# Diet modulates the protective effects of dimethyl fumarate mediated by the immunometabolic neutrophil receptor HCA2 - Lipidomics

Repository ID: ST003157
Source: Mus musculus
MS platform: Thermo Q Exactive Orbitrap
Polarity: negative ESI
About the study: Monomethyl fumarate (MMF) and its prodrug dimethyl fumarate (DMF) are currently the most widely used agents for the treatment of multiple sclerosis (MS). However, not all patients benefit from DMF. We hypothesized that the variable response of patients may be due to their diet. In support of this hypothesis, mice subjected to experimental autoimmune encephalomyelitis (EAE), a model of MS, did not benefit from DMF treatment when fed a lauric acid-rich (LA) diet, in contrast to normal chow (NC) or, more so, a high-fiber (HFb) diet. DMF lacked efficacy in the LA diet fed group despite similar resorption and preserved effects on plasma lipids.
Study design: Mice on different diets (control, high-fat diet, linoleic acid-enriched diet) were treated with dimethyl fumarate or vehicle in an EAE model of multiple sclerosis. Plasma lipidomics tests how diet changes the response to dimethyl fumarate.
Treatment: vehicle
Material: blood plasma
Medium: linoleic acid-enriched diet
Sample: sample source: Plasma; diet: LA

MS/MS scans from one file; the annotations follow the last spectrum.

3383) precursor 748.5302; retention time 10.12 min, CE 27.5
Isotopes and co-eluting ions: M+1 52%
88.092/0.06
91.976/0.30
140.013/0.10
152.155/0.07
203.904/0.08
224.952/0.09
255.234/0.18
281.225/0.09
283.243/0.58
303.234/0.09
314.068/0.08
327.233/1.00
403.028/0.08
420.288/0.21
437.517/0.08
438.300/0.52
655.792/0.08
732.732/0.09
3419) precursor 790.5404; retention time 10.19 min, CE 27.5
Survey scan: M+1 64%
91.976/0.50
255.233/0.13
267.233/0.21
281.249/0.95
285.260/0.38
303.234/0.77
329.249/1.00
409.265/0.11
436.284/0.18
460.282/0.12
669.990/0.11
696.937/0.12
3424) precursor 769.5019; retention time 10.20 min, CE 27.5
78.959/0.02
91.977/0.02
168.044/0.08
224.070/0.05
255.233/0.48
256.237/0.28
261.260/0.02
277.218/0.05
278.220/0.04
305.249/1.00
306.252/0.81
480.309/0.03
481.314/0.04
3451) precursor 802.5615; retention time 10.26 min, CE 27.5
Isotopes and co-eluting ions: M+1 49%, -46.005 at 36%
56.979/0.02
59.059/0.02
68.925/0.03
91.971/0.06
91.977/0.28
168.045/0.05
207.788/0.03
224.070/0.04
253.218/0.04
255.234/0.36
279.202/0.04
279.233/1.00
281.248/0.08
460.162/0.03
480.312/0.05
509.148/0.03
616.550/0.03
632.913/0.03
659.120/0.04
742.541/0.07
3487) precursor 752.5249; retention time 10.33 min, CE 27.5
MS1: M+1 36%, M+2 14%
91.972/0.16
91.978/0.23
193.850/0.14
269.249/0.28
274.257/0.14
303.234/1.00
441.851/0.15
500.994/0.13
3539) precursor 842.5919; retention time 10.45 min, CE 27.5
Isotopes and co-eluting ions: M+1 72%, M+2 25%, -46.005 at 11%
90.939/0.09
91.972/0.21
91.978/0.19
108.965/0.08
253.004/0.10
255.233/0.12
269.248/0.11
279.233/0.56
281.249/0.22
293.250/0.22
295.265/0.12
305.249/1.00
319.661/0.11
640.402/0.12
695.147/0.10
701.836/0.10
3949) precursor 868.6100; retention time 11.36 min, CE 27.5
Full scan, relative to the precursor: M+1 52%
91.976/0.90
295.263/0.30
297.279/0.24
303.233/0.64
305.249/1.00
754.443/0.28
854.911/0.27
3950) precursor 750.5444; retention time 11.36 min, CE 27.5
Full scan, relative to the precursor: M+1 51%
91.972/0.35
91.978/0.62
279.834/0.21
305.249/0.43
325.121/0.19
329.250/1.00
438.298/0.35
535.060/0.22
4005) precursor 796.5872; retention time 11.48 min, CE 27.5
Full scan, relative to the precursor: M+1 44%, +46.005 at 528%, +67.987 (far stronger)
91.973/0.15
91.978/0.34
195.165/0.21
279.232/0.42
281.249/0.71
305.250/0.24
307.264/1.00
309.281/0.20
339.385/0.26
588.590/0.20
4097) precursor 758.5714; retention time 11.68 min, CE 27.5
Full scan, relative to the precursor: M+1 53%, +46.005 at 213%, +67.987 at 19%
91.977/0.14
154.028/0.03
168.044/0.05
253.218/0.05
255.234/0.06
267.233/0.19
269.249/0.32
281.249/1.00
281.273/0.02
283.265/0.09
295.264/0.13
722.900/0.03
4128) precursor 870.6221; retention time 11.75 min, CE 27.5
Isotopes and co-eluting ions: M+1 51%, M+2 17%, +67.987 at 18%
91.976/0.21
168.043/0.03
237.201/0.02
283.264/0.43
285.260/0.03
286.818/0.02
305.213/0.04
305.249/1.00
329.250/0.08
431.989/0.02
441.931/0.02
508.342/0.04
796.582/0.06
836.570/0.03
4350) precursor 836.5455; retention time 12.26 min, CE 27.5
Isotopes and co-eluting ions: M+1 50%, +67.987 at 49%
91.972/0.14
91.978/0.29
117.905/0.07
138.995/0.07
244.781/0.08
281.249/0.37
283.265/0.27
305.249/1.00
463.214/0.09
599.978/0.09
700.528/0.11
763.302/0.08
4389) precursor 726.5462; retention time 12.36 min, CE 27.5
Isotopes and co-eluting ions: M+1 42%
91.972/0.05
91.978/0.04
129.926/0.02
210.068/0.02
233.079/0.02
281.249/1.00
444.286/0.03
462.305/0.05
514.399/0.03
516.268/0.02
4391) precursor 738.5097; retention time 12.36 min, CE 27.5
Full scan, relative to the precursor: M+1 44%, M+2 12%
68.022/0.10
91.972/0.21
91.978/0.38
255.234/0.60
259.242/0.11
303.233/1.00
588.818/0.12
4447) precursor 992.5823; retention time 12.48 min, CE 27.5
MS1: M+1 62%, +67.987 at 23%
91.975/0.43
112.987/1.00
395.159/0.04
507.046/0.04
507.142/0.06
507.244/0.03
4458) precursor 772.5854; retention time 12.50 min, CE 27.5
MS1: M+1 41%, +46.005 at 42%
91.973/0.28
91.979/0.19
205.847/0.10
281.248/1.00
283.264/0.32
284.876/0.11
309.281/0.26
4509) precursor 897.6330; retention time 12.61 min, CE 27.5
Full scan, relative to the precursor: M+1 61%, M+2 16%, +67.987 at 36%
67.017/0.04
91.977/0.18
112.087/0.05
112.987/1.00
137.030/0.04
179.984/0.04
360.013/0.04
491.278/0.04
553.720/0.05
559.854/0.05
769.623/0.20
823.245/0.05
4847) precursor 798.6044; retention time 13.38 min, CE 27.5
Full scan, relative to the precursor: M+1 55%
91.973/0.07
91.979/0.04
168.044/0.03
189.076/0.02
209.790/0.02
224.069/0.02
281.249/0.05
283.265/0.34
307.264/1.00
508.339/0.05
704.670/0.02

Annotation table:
3383 (748.5302): Ion formula C43H75NO7P-; adduct and structure open. Class: Glycerophospholipids.
Fragment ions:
- m/z 420.288 C21H43NO5P-
- m/z 303.234 C20H31O2-
- m/z 283.243 C21H31-
- m/z 281.225 C14H34O3P-
- m/z 255.234 C16H31O2-
- m/z 140.013 C2H7NO4P-
3419 (790.5404): C45H77NO8P-; most likely C45H78NO8P as [M-H]-. No structure assigned. Class: Glycerophospholipids.
Fragment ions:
- m/z 460.282 C23H43NO6P-
- m/z 329.249 C22H33O2-
- m/z 303.234 C20H31O2-
- m/z 285.260 C21H33-
- m/z 281.249 C18H33O2-
- m/z 267.233 C17H31O2-
- m/z 255.233 C16H31O2-
3424 (769.5019): C42H74O10P-; most likely C42H75O10P as [M-H]-. No structure assigned. Class: Glycerophospholipids.
Fragment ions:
- m/z 305.249 C20H33O2-
- m/z 277.218 C18H29O2-
- m/z 255.233 C16H31O2-
3451 (802.5615): Head-group and chain ions give phosphatidylcholine: PC 16:0_18:2, C42H80NO8P, [M+HCOO]-.
Fragment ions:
- m/z 742.541 C41H77NO8P- (C2H4O2 lost)
- m/z 480.312 C23H47NO7P-
- m/z 281.248 C18H33O2-
- m/z 279.233 C18H31O2-
- m/z 255.234 C16H31O2-
3487 (752.5249): C42H75NO8P-; most likely C42H76NO8P as [M-H]-. No structure assigned. Class: Glycerophospholipids.
Fragment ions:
- m/z 303.234 C20H31O2-
- m/z 274.257 C19H32N-
- m/z 269.249 C17H33O2-
3539 (842.5919): Ion formula C46H85NO10P-; adduct and structure open. Class: Glycerophospholipids.
Fragment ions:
- m/z 640.402 C34H59NO8P-
- m/z 305.249 C20H33O2-
- m/z 295.265 C19H35O2-
- m/z 293.250 C19H33O2-
- m/z 281.249 C18H33O2-
- m/z 279.233 C18H31O2-
- m/z 269.248 C17H33O2-
- m/z 255.233 C16H31O2-
3949 (868.6100): C48H87NO10P-; most likely C47H86NO8P as [M+HCOO]-. No structure assigned. Class: Glycerophospholipids.
Fragment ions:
- m/z 305.249 C20H33O2-
- m/z 303.233 C20H31O2-
- m/z 297.279 C19H37O2-
- m/z 295.263 C19H35O2-
3950 (750.5444): C43H77NO7P-; most likely C43H78NO7P as [M-H]-. No structure assigned. Class: Glycerophospholipids.
Fragment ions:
- m/z 438.298 C21H45NO6P-
- m/z 329.250 C22H33O2-
- m/z 325.121 C16H22O5P-
- m/z 305.249 C20H33O2-
4005 (796.5872): C45H83NO8P-; most likely C45H84NO8P as [M-H]-. No structure assigned. Class: Glycerophospholipids.
Fragment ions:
- m/z 309.281 C20H37O2-
- m/z 307.264 C20H35O2-
- m/z 305.250 C20H33O2-
- m/z 281.249 C18H33O2-
- m/z 279.232 C18H31O2-
4097 (758.5714): C42H81NO8P-; most likely C42H82NO8P as [M-H]-. No structure assigned. Class: Glycerophospholipids.
Fragment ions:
- m/z 295.264 C19H35O2-
- m/z 283.265 C18H35O2-
- m/z 281.249 C18H33O2-
- m/z 269.249 C17H33O2-
- m/z 267.233 C17H31O2-
- m/z 255.234 C16H31O2-
- m/z 253.218 C16H29O2-
- m/z 168.044 C4H11NO4P-
4128 (870.6221): Lipid: PC 18:0_20:3 (C46H86NO8P, [M+CH3COO]-). Double-bond positions are not determined.
Fragment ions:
- m/z 796.582 C45H83NO8P- (C3H6O2 lost)
- m/z 508.342 C25H51NO7P-
- m/z 329.250 C22H33O2-
- m/z 305.249 C20H33O2-
- m/z 283.264 C18H35O2-
4350 (836.5455): No confident match or formula.
4389 (726.5462): [M-H]- of PE O-36:3, C41H78NO7P.
Fragment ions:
- m/z 281.249 C18H33O2-
4391 (738.5097): C41H73NO8P-; most likely C41H74NO8P as [M-H]-. No structure assigned. Class: Glycerophospholipids.
Fragment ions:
- m/z 303.233 C20H31O2-
- m/z 259.242 C19H31-
- m/z 255.234 C16H31O2-
4447 (992.5823): No confident match or formula.
4458 (772.5854): [M-H]- of PE 38:1, C43H84NO8P.
Fragment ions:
- m/z 309.281 C20H37O2-
- m/z 283.264 C18H35O2-
- m/z 281.248 C18H33O2-
4509 (897.6330): Ion formula C47H91N2NaO10P-; adduct and structure open. Another ion of the same compound would help confirm this.
Fragment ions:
- m/z 179.984 C5H4NNaO3P-
4847 (798.6044): C45H85NO8P-; most likely C45H86NO8P as [M-H]-. No structure assigned. Class: Glycerophospholipids.
Fragment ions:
- m/z 508.339 C25H51NO7P-
- m/z 307.264 C20H35O2-
- m/z 283.265 C18H35O2-
- m/z 281.249 C18H33O2-
Chance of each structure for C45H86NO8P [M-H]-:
- 0.18 CCCCCC=CCC=CCCCCCCCCCC(=O)OC(COC(=O)CCCCCCCCCCCCCCCCC)COP(=O)(O)OCCN(C)C
- 0.11 CCCCCC=CCC=CCCCCCCCCCC(=O)OCC(COP(=O)(O)OCCN(C)C)OC(=O)CCCCCCCCCCCCCCCCC
- 0.71 none of these
